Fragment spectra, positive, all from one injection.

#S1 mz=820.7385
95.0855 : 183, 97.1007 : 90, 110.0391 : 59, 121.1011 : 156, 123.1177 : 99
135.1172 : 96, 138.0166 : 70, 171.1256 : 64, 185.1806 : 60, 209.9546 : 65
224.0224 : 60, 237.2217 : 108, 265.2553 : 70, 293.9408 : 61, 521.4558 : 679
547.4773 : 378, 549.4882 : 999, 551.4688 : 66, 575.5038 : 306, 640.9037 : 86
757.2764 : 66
triacylglycerol; TG 48:2; C51H94O6; [M+NH4]+. Sum composition; the individual chains are not resolved. Retention time: 27.2 min.
Annotated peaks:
- m/z 95.0855 C7H11+
- m/z 97.1007 C7H13+
- m/z 121.1011 C9H13+
- m/z 123.1177 C9H15+
- m/z 135.1172 C10H15+
- m/z 237.2217 C16H29O+
- m/z 521.4558 C33H61O4+
- m/z 549.4882 C35H65O4+
- m/z 551.4688 C34H63O5+
- m/z 575.5038 C37H67O4+

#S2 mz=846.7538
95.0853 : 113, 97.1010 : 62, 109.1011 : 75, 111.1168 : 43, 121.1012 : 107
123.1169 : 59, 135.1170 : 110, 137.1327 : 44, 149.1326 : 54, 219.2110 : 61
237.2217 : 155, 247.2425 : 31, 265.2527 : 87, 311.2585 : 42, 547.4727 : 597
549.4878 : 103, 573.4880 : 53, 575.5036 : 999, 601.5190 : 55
Lipid: TG 50:3 (C53H96O6, [M+NH4]+). Retention time: 27.2 min.
Annotated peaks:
- m/z 95.0853 C7H11+
- m/z 97.1010 C7H13+
- m/z 109.1011 C8H13+
- m/z 111.1168 C8H15+
- m/z 121.1012 C9H13+
- m/z 123.1169 C9H15+
- m/z 135.1170 C10H15+
- m/z 137.1327 C10H17+
- m/z 149.1326 C11H17+
- m/z 219.2110 C16H27+
- m/z 237.2217 C16H29O+
- m/z 265.2527 C18H33O+
- m/z 311.2585 C19H35O3+
- m/z 547.4727 C35H63O4+
- m/z 549.4878 C35H65O4+
- m/z 573.4880 C37H65O4+
- m/z 575.5036 C37H67O4+
- m/z 601.5190 C39H69O4+

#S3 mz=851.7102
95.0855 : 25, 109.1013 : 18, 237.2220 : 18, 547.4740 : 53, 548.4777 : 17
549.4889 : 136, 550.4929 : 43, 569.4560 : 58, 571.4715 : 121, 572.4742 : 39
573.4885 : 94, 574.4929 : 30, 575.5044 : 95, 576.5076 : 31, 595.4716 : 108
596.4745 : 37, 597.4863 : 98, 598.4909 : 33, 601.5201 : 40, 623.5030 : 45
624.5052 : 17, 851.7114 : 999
Likely formula C53H96O6 ([M+Na]+, ion C53H96NaO6+). Confidence 0.93. Retention time: 27.2 min.
Annotated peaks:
- m/z 95.0855 C7H11+
- m/z 109.1013 C8H13+
- m/z 237.2220 C16H29O+
- m/z 547.4740 C35H63O4+
- m/z 549.4889 C35H65O4+
- m/z 573.4885 C37H65O4+
- m/z 575.5044 C37H67O4+
- m/z 595.4716 C37H64NaO4+
- m/z 601.5201 C39H69O4+
- m/z 623.5030 C39H68NaO4+
- m/z 851.7114 C53H96NaO6+ precursor

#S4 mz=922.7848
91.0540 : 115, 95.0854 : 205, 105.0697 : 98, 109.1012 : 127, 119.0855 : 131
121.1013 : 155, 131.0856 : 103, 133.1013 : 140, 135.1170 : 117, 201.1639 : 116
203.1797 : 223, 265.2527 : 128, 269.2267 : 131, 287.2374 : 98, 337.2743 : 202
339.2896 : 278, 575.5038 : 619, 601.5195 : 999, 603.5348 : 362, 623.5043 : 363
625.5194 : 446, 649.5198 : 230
Level 3: TG 56:7 | C59H100O6 | [M+NH4]+. Retention time: 27.3 min.
Annotated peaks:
- m/z 91.0540 C7H7+
- m/z 95.0854 C7H11+
- m/z 105.0697 C8H9+
- m/z 109.1012 C8H13+
- m/z 119.0855 C9H11+
- m/z 121.1013 C9H13+
- m/z 131.0856 C10H11+
- m/z 133.1013 C10H13+
- m/z 135.1170 C10H15+
- m/z 201.1639 C15H21+
- m/z 203.1797 C15H23+
- m/z 265.2527 C18H33O+
- m/z 269.2267 C20H29+
- m/z 287.2374 C20H31O+
- m/z 337.2743 C21H37O3+
- m/z 339.2896 C21H39O3+
- m/z 575.5038 C37H67O4+
- m/z 601.5195 C39H69O4+
- m/z 603.5348 C39H71O4+
- m/z 623.5043 C41H67O4+
- m/z 625.5194 C41H69O4+
- m/z 649.5198 C43H69O4+

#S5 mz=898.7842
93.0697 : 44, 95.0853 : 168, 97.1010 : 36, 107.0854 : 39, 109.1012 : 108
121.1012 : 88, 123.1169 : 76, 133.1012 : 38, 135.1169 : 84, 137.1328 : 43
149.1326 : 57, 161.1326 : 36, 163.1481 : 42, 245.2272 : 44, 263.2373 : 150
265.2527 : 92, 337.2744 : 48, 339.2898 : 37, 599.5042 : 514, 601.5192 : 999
[M+NH4]+ of TG 54:5, C57H100O6 (rule-based lipid annotation). Retention time: 27.3 min.
Annotated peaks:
- m/z 93.0697 C7H9+
- m/z 95.0853 C7H11+
- m/z 109.1012 C8H13+
- m/z 121.1012 C9H13+
- m/z 123.1169 C9H15+
- m/z 135.1169 C10H15+
- m/z 137.1328 C10H17+
- m/z 149.1326 C11H17+
- m/z 163.1481 C12H19+
- m/z 245.2272 C18H29+
- m/z 263.2373 C18H31O+
- m/z 265.2527 C18H33O+
- m/z 337.2744 C21H37O3+
- m/z 599.5042 C39H67O4+
- m/z 601.5192 C39H69O4+

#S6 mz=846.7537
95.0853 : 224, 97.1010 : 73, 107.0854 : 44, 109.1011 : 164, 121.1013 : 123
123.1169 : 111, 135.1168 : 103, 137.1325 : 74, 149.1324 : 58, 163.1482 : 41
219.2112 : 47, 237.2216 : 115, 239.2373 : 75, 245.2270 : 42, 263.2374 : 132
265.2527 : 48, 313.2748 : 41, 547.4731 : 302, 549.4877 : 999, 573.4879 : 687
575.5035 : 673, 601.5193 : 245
triacylglycerol; TG 50:3; C53H96O6; [M+NH4]+. Retention time: 27.3 min.
Annotated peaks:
- m/z 95.0853 C7H11+
- m/z 97.1010 C7H13+
- m/z 107.0854 C8H11+
- m/z 109.1011 C8H13+
- m/z 121.1013 C9H13+
- m/z 123.1169 C9H15+
- m/z 135.1168 C10H15+
- m/z 137.1325 C10H17+
- m/z 149.1324 C11H17+
- m/z 163.1482 C12H19+
- m/z 219.2112 C16H27+
- m/z 237.2216 C16H29O+
- m/z 239.2373 C16H31O+
- m/z 245.2270 C18H29+
- m/z 263.2374 C18H31O+
- m/z 265.2527 C18H33O+
- m/z 313.2748 C19H37O3+
- m/z 547.4731 C35H63O4+
- m/z 549.4877 C35H65O4+
- m/z 573.4879 C37H65O4+
- m/z 575.5035 C37H67O4+
- m/z 601.5193 C39H69O4+

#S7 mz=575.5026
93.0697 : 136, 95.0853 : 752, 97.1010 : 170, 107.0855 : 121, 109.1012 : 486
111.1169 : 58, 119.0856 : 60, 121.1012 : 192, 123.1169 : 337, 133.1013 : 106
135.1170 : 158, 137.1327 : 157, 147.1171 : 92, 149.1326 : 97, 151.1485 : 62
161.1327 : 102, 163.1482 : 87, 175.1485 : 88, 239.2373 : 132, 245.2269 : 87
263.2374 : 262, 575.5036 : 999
The ion is C37H67O4+. Confidence 0.99. Retention time: 27.4 min.
Annotated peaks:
- m/z 93.0697 C7H9+
- m/z 95.0853 C7H11+
- m/z 97.1010 C7H13+
- m/z 107.0855 C8H11+
- m/z 109.1012 C8H13+
- m/z 111.1169 C8H15+
- m/z 119.0856 C9H11+
- m/z 121.1012 C9H13+
- m/z 123.1169 C9H15+
- m/z 133.1013 C10H13+
- m/z 135.1170 C10H15+
- m/z 137.1327 C10H17+
- m/z 147.1171 C11H15+
- m/z 149.1326 C11H17+
- m/z 151.1485 C11H19+
- m/z 161.1327 C12H17+
- m/z 163.1482 C12H19+
- m/z 175.1485 C13H19+
- m/z 239.2373 C16H31O+
- m/z 245.2269 C18H29+
- m/z 263.2374 C18H31O+
- m/z 575.5036 C37H67O4+ precursor

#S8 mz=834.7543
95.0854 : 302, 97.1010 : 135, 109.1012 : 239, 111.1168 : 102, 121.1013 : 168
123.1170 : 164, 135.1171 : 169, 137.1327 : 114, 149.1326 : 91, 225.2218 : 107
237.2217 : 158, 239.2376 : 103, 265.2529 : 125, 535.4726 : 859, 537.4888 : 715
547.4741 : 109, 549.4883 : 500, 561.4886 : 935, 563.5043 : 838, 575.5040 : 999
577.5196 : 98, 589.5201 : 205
Level 3: TG 49:2 | C52H96O6 | [M+NH4]+. Only the total of carbons and double bonds is known. Retention time: 27.5 min.
Annotated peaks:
- m/z 95.0854 C7H11+
- m/z 97.1010 C7H13+
- m/z 109.1012 C8H13+
- m/z 111.1168 C8H15+
- m/z 121.1013 C9H13+
- m/z 123.1170 C9H15+
- m/z 135.1171 C10H15+
- m/z 137.1327 C10H17+
- m/z 149.1326 C11H17+
- m/z 225.2218 C15H29O+
- m/z 237.2217 C16H29O+
- m/z 239.2376 C16H31O+
- m/z 265.2529 C18H33O+
- m/z 535.4726 C34H63O4+
- m/z 537.4888 C34H65O4+
- m/z 547.4741 C35H63O4+
- m/z 549.4883 C35H65O4+
- m/z 561.4886 C36H65O4+
- m/z 563.5043 C36H67O4+
- m/z 575.5040 C37H67O4+
- m/z 577.5196 C37H69O4+
- m/z 589.5201 C38H69O4+

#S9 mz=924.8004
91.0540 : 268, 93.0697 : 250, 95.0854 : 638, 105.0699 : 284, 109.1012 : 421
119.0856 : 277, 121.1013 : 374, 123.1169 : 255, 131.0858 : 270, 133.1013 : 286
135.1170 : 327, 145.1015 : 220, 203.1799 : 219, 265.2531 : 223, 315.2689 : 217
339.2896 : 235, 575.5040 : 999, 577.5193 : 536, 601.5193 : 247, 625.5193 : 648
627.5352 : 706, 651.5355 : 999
Lipid: TG 56:6 (C59H102O6, [M+NH4]+). Sum composition; the individual chains are not resolved. Retention time: 27.5 min.
Annotated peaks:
- m/z 91.0540 C7H7+
- m/z 93.0697 C7H9+
- m/z 95.0854 C7H11+
- m/z 105.0699 C8H9+
- m/z 109.1012 C8H13+
- m/z 119.0856 C9H11+
- m/z 121.1013 C9H13+
- m/z 123.1169 C9H15+
- m/z 131.0858 C10H11+
- m/z 133.1013 C10H13+
- m/z 135.1170 C10H15+
- m/z 145.1015 C11H13+
- m/z 203.1799 C15H23+
- m/z 265.2531 C18H33O+
- m/z 315.2689 C22H35O+
- m/z 339.2896 C21H39O3+
- m/z 575.5040 C37H67O4+
- m/z 577.5193 C37H69O4+
- m/z 601.5193 C39H69O4+
- m/z 625.5193 C41H69O4+
- m/z 627.5352 C41H71O4+
- m/z 651.5355 C43H71O4+

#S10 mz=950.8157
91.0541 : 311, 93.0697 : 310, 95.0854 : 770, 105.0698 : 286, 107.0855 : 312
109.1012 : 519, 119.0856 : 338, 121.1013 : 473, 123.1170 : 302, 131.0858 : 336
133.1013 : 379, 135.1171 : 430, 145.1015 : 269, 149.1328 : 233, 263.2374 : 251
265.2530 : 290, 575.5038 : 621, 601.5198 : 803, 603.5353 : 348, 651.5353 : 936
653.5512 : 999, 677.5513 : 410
triacylglycerol; TG 58:7; C61H104O6; [M+NH4]+. Retention time: 27.6 min.
Annotated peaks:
- m/z 91.0541 C7H7+
- m/z 93.0697 C7H9+
- m/z 95.0854 C7H11+
- m/z 105.0698 C8H9+
- m/z 107.0855 C8H11+
- m/z 109.1012 C8H13+
- m/z 119.0856 C9H11+
- m/z 121.1013 C9H13+
- m/z 123.1170 C9H15+
- m/z 131.0858 C10H11+
- m/z 133.1013 C10H13+
- m/z 135.1171 C10H15+
- m/z 145.1015 C11H13+
- m/z 149.1328 C11H17+
- m/z 263.2374 C18H31O+
- m/z 265.2530 C18H33O+
- m/z 575.5038 C37H67O4+
- m/z 601.5198 C39H69O4+
- m/z 603.5353 C39H71O4+
- m/z 651.5353 C43H71O4+
- m/z 653.5512 C43H73O4+
- m/z 677.5513 C45H73O4+

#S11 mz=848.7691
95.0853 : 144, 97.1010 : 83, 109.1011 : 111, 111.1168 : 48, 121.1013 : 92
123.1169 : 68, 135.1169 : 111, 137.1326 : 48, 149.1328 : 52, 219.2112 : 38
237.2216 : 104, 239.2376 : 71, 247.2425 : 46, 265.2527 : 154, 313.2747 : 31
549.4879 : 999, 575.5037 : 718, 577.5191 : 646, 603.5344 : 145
triacylglycerol; TG 50:2; C53H98O6; [M+NH4]+. Sum composition; the individual chains are not resolved. Retention time: 27.7 min.
Annotated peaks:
- m/z 95.0853 C7H11+
- m/z 97.1010 C7H13+
- m/z 109.1011 C8H13+
- m/z 111.1168 C8H15+
- m/z 121.1013 C9H13+
- m/z 123.1169 C9H15+
- m/z 135.1169 C10H15+
- m/z 137.1326 C10H17+
- m/z 149.1328 C11H17+
- m/z 237.2216 C16H29O+
- m/z 239.2376 C16H31O+
- m/z 247.2425 C18H31+
- m/z 265.2527 C18H33O+
- m/z 549.4879 C35H65O4+
- m/z 575.5037 C37H67O4+
- m/z 577.5191 C37H69O4+
- m/z 603.5344 C39H71O4+

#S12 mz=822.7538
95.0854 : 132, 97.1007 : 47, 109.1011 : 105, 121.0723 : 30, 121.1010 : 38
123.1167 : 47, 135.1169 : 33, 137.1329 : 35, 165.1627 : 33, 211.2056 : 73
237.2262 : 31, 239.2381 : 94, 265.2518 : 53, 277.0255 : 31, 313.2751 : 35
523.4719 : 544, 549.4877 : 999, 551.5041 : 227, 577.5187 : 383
[M+NH4]+ of TG 48:1, C51H96O6 (rule-based lipid annotation). Retention time: 27.7 min.
Annotated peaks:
- m/z 95.0854 C7H11+
- m/z 97.1007 C7H13+
- m/z 109.1011 C8H13+
- m/z 123.1167 C9H15+
- m/z 211.2056 C14H27O+
- m/z 239.2381 C16H31O+
- m/z 265.2518 C18H33O+
- m/z 523.4719 C33H63O4+
- m/z 549.4877 C35H65O4+
- m/z 551.5041 C35H67O4+
- m/z 577.5187 C37H69O4+

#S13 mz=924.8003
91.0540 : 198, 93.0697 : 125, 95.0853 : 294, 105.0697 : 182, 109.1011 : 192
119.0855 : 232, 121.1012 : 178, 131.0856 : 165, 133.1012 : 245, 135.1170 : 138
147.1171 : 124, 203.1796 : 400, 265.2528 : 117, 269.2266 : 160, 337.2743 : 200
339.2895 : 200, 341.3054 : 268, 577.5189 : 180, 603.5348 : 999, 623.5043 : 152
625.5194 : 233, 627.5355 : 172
Level 3: TG 56:6 | C59H102O6 | [M+NH4]+. Retention time: 27.7 min.
Annotated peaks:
- m/z 91.0540 C7H7+
- m/z 93.0697 C7H9+
- m/z 95.0853 C7H11+
- m/z 105.0697 C8H9+
- m/z 109.1011 C8H13+
- m/z 119.0855 C9H11+
- m/z 121.1012 C9H13+
- m/z 131.0856 C10H11+
- m/z 133.1012 C10H13+
- m/z 135.1170 C10H15+
- m/z 147.1171 C11H15+
- m/z 203.1796 C15H23+
- m/z 265.2528 C18H33O+
- m/z 269.2266 C20H29+
- m/z 337.2743 C21H37O3+
- m/z 339.2895 C21H39O3+
- m/z 341.3054 C21H41O3+
- m/z 577.5189 C37H69O4+
- m/z 603.5348 C39H71O4+
- m/z 623.5043 C41H67O4+
- m/z 625.5194 C41H69O4+
- m/z 627.5355 C41H71O4+

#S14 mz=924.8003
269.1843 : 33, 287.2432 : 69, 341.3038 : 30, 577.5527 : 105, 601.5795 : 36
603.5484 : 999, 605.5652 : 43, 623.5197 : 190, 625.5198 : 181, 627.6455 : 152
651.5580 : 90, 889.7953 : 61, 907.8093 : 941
Tentative composition C59H106NO6+. Retention time: 27.7 min.
Annotated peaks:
- m/z 603.5484 C43H71O+
- m/z 605.5652 C43H73O+
- m/z 625.5198 C41H69O4+
- m/z 627.6455 C44H83O+
- m/z 651.5580 C40H75O6+

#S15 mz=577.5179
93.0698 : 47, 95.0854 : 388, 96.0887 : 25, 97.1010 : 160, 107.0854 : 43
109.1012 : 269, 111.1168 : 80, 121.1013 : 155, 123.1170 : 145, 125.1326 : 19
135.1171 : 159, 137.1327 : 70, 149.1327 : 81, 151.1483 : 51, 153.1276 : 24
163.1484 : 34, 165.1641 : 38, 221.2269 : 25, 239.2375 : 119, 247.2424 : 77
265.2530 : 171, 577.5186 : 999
The ion is C37H69O4+. Confidence 1.00. Retention time: 27.8 min.
Annotated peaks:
- m/z 93.0698 C7H9+
- m/z 95.0854 C7H11+
- m/z 97.1010 C7H13+
- m/z 107.0854 C8H11+
- m/z 109.1012 C8H13+
- m/z 111.1168 C8H15+
- m/z 121.1013 C9H13+
- m/z 123.1170 C9H15+
- m/z 125.1326 C9H17+
- m/z 135.1171 C10H15+
- m/z 137.1327 C10H17+
- m/z 149.1327 C11H17+
- m/z 151.1483 C11H19+
- m/z 153.1276 C10H17O+
- m/z 163.1484 C12H19+
- m/z 165.1641 C12H21+
- m/z 221.2269 C16H29+
- m/z 239.2375 C16H31O+
- m/z 247.2424 C18H31+
- m/z 265.2530 C18H33O+
- m/z 577.5186 C37H69O4+ precursor

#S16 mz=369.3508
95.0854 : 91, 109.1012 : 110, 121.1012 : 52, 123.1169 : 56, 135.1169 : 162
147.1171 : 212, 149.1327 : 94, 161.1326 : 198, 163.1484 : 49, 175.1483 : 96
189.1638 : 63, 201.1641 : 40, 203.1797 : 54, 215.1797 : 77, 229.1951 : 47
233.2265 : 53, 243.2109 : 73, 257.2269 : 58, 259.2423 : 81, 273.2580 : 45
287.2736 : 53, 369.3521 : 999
The ion is C27H45+. Confidence 1.00. Retention time: 27.8 min.
Annotated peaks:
- m/z 95.0854 C7H11+
- m/z 109.1012 C8H13+
- m/z 121.1012 C9H13+
- m/z 123.1169 C9H15+
- m/z 135.1169 C10H15+
- m/z 147.1171 C11H15+
- m/z 149.1327 C11H17+
- m/z 161.1326 C12H17+
- m/z 163.1484 C12H19+
- m/z 175.1483 C13H19+ loss of C14H26
- m/z 189.1638 C14H21+ loss of C13H24
- m/z 201.1641 C15H21+ loss of C12H24
- m/z 203.1797 C15H23+ loss of C12H22
- m/z 215.1797 C16H23+ loss of C11H22
- m/z 229.1951 C17H25+ loss of C10H20
- m/z 233.2265 C17H29+ loss of C10H16
- m/z 243.2109 C18H27+ loss of C9H18
- m/z 257.2269 C19H29+ loss of C8H16
- m/z 259.2423 C19H31+ loss of C8H14
- m/z 273.2580 C20H33+ loss of C7H12
- m/z 287.2736 C21H35+ loss of C6H10
- m/z 369.3521 C27H45+ precursor

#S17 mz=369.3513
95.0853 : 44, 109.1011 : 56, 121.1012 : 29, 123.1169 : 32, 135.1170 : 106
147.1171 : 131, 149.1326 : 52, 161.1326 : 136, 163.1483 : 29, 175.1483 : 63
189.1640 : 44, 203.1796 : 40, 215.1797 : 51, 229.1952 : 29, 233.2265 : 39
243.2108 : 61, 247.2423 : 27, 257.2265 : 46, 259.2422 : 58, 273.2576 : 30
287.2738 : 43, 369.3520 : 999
The ion is C27H45+. Confidence 1.00. Retention time: 27.9 min.
Annotated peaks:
- m/z 95.0853 C7H11+
- m/z 109.1011 C8H13+
- m/z 121.1012 C9H13+
- m/z 123.1169 C9H15+
- m/z 135.1170 C10H15+
- m/z 147.1171 C11H15+
- m/z 149.1326 C11H17+
- m/z 161.1326 C12H17+
- m/z 163.1483 C12H19+
- m/z 175.1483 C13H19+ loss of C14H26
- m/z 189.1640 C14H21+ loss of C13H24
- m/z 203.1796 C15H23+ loss of C12H22
- m/z 215.1797 C16H23+ loss of C11H22
- m/z 229.1952 C17H25+ loss of C10H20
- m/z 233.2265 C17H29+ loss of C10H16
- m/z 243.2108 C18H27+ loss of C9H18
- m/z 247.2423 C18H31+ loss of C9H14
- m/z 257.2265 C19H29+ loss of C8H16
- m/z 259.2422 C19H31+ loss of C8H14
- m/z 273.2576 C20H33+ loss of C7H12
- m/z 287.2738 C21H35+ loss of C6H10
- m/z 369.3520 C27H45+ precursor

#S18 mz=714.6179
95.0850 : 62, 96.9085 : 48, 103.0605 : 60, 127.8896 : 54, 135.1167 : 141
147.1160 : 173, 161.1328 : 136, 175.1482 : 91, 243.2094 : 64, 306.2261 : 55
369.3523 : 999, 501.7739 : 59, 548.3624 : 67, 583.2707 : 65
CE 22:6, C49H76O2, [M+NH4]+; cholesteryl ester by its class-specific fragments. The chain is known only by its carbons and double bonds. Retention time: 27.9 min.
Annotated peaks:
- m/z 95.0850 C7H11+
- m/z 135.1167 C10H15+
- m/z 147.1160 C11H15+
- m/z 161.1328 C12H17+
- m/z 175.1482 C13H19+
- m/z 369.3523 C27H45+

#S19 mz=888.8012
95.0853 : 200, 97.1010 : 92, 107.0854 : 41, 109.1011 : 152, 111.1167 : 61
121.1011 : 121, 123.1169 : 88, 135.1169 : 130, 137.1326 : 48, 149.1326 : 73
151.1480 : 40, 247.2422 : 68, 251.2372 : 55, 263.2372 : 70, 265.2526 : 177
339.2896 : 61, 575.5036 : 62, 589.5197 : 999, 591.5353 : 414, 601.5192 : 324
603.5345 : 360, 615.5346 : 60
Level 3: TG 53:3 | C56H102O6 | [M+NH4]+. Retention time: 28.0 min.
Annotated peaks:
- m/z 95.0853 C7H11+
- m/z 97.1010 C7H13+
- m/z 107.0854 C8H11+
- m/z 109.1011 C8H13+
- m/z 111.1167 C8H15+
- m/z 121.1011 C9H13+
- m/z 123.1169 C9H15+
- m/z 135.1169 C10H15+
- m/z 137.1326 C10H17+
- m/z 149.1326 C11H17+
- m/z 151.1480 C11H19+
- m/z 247.2422 C18H31+
- m/z 251.2372 C17H31O+
- m/z 263.2372 C18H31O+
- m/z 265.2526 C18H33O+
- m/z 339.2896 C21H39O3+
- m/z 575.5036 C37H67O4+
- m/z 589.5197 C38H69O4+
- m/z 591.5353 C38H71O4+
- m/z 601.5192 C39H69O4+
- m/z 603.5345 C39H71O4+
- m/z 615.5346 C40H71O4+

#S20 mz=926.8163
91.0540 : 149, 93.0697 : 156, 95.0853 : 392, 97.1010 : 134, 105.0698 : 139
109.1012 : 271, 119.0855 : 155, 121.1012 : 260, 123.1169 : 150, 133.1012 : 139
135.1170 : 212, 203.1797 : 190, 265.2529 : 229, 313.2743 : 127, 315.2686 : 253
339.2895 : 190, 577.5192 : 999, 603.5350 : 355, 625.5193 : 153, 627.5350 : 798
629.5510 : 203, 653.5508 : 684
triacylglycerol; TG 56:5; C59H104O6; [M+NH4]+. Retention time: 28.0 min.
Annotated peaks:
- m/z 91.0540 C7H7+
- m/z 93.0697 C7H9+
- m/z 95.0853 C7H11+
- m/z 97.1010 C7H13+
- m/z 105.0698 C8H9+
- m/z 109.1012 C8H13+
- m/z 119.0855 C9H11+
- m/z 121.1012 C9H13+
- m/z 123.1169 C9H15+
- m/z 133.1012 C10H13+
- m/z 135.1170 C10H15+
- m/z 203.1797 C15H23+
- m/z 265.2529 C18H33O+
- m/z 313.2743 C19H37O3+
- m/z 315.2686 C22H35O+
- m/z 339.2895 C21H39O3+
- m/z 577.5192 C37H69O4+
- m/z 603.5350 C39H71O4+
- m/z 625.5193 C41H69O4+
- m/z 627.5350 C41H71O4+
- m/z 629.5510 C41H73O4+
- m/z 653.5508 C43H73O4+

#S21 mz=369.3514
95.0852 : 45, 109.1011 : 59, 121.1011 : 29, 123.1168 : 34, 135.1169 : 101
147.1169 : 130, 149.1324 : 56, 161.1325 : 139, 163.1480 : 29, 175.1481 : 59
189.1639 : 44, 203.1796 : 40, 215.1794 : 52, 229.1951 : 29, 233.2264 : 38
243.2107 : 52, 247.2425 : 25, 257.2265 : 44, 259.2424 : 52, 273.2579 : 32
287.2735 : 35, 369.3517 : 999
The ion is C27H45+. Confidence 1.00. Retention time: 28.1 min.
Annotated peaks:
- m/z 95.0852 C7H11+
- m/z 109.1011 C8H13+
- m/z 121.1011 C9H13+
- m/z 123.1168 C9H15+
- m/z 135.1169 C10H15+
- m/z 147.1169 C11H15+
- m/z 149.1324 C11H17+
- m/z 161.1325 C12H17+
- m/z 163.1480 C12H19+
- m/z 175.1481 C13H19+ loss of C14H26
- m/z 189.1639 C14H21+ loss of C13H24
- m/z 203.1796 C15H23+ loss of C12H22
- m/z 215.1794 C16H23+ loss of C11H22
- m/z 229.1951 C17H25+ loss of C10H20
- m/z 233.2264 C17H29+ loss of C10H16
- m/z 243.2107 C18H27+ loss of C9H18
- m/z 247.2425 C18H31+ loss of C9H14
- m/z 257.2265 C19H29+ loss of C8H16
- m/z 259.2424 C19H31+ loss of C8H14
- m/z 273.2579 C20H33+ loss of C7H12
- m/z 287.2735 C21H35+ loss of C6H10
- m/z 369.3517 C27H45+ precursor

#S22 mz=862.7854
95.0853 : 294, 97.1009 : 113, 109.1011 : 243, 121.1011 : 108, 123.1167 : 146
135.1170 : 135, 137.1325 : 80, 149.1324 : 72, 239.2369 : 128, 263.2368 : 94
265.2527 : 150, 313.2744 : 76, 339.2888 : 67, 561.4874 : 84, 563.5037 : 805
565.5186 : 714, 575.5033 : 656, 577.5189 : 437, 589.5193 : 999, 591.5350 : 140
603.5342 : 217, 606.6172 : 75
Level 3: TG 51:2 | C54H100O6 | [M+NH4]+. Retention time: 28.1 min.
Annotated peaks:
- m/z 95.0853 C7H11+
- m/z 97.1009 C7H13+
- m/z 109.1011 C8H13+
- m/z 121.1011 C9H13+
- m/z 123.1167 C9H15+
- m/z 135.1170 C10H15+
- m/z 137.1325 C10H17+
- m/z 149.1324 C11H17+
- m/z 239.2369 C16H31O+
- m/z 263.2368 C18H31O+
- m/z 265.2527 C18H33O+
- m/z 313.2744 C19H37O3+
- m/z 339.2888 C21H39O3+
- m/z 561.4874 C36H65O4+
- m/z 563.5037 C36H67O4+
- m/z 565.5186 C36H69O4+
- m/z 575.5033 C37H67O4+
- m/z 577.5189 C37H69O4+
- m/z 589.5193 C38H69O4+
- m/z 591.5350 C38H71O4+
- m/z 603.5342 C39H71O4+
- m/z 606.6172 C40H80NO2+

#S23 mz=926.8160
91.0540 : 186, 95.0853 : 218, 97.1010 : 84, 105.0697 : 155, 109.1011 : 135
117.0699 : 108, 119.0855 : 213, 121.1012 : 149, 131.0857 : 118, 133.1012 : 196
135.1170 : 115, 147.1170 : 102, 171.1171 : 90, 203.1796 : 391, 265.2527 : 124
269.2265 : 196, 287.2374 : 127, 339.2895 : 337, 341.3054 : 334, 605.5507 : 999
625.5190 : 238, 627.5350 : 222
[M+NH4]+ of TG 56:5, C59H104O6 (rule-based lipid annotation). Retention time: 28.1 min.
Annotated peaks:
- m/z 91.0540 C7H7+
- m/z 95.0853 C7H11+
- m/z 97.1010 C7H13+
- m/z 105.0697 C8H9+
- m/z 109.1011 C8H13+
- m/z 117.0699 C9H9+
- m/z 119.0855 C9H11+
- m/z 121.1012 C9H13+
- m/z 131.0857 C10H11+
- m/z 133.1012 C10H13+
- m/z 135.1170 C10H15+
- m/z 147.1170 C11H15+
- m/z 171.1171 C13H15+
- m/z 203.1796 C15H23+
- m/z 265.2527 C18H33O+
- m/z 269.2265 C20H29+
- m/z 287.2374 C20H31O+
- m/z 339.2895 C21H39O3+
- m/z 341.3054 C21H41O3+
- m/z 605.5507 C39H73O4+
- m/z 625.5190 C41H69O4+
- m/z 627.5350 C41H71O4+

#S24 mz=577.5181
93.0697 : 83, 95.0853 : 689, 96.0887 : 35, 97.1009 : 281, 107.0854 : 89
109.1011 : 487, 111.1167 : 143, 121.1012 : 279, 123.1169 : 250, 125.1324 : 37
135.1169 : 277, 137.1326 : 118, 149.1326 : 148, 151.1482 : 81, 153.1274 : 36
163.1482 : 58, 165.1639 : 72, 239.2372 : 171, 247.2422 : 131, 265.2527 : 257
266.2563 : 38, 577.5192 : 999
The ion is C37H69O4+. Confidence 1.00. Retention time: 28.2 min.
Annotated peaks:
- m/z 93.0697 C7H9+
- m/z 95.0853 C7H11+
- m/z 97.1009 C7H13+
- m/z 107.0854 C8H11+
- m/z 109.1011 C8H13+
- m/z 111.1167 C8H15+
- m/z 121.1012 C9H13+
- m/z 123.1169 C9H15+
- m/z 125.1324 C9H17+
- m/z 135.1169 C10H15+
- m/z 137.1326 C10H17+
- m/z 149.1326 C11H17+
- m/z 151.1482 C11H19+
- m/z 153.1274 C10H17O+
- m/z 163.1482 C12H19+
- m/z 165.1639 C12H21+
- m/z 239.2372 C16H31O+
- m/z 247.2422 C18H31+
- m/z 265.2527 C18H33O+
- m/z 577.5192 C37H69O4+ precursor

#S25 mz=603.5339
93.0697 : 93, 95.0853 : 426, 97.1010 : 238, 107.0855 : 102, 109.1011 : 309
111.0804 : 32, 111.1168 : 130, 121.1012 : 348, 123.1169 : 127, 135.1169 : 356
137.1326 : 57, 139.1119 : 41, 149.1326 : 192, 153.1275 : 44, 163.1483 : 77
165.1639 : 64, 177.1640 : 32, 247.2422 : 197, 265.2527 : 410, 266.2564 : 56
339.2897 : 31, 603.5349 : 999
The ion is C39H71O4+. Confidence 1.00. Retention time: 28.2 min.
Annotated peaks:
- m/z 93.0697 C7H9+
- m/z 95.0853 C7H11+
- m/z 97.1010 C7H13+
- m/z 107.0855 C8H11+
- m/z 109.1011 C8H13+
- m/z 111.0804 C7H11O+
- m/z 111.1168 C8H15+
- m/z 121.1012 C9H13+
- m/z 123.1169 C9H15+
- m/z 135.1169 C10H15+
- m/z 137.1326 C10H17+
- m/z 139.1119 C9H15O+
- m/z 149.1326 C11H17+
- m/z 153.1275 C10H17O+
- m/z 163.1483 C12H19+
- m/z 165.1639 C12H21+
- m/z 177.1640 C13H21+
- m/z 247.2422 C18H31+
- m/z 265.2527 C18H33O+
- m/z 339.2897 C21H39O3+
- m/z 603.5349 C39H71O4+ precursor

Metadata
Organism or sample type: Homo sapiens
MS platform: LTQ Velos ETD
Material: blood plasma
Clinical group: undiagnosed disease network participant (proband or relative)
Method: LC-MS/MS lipidomics positive mode
Dataset: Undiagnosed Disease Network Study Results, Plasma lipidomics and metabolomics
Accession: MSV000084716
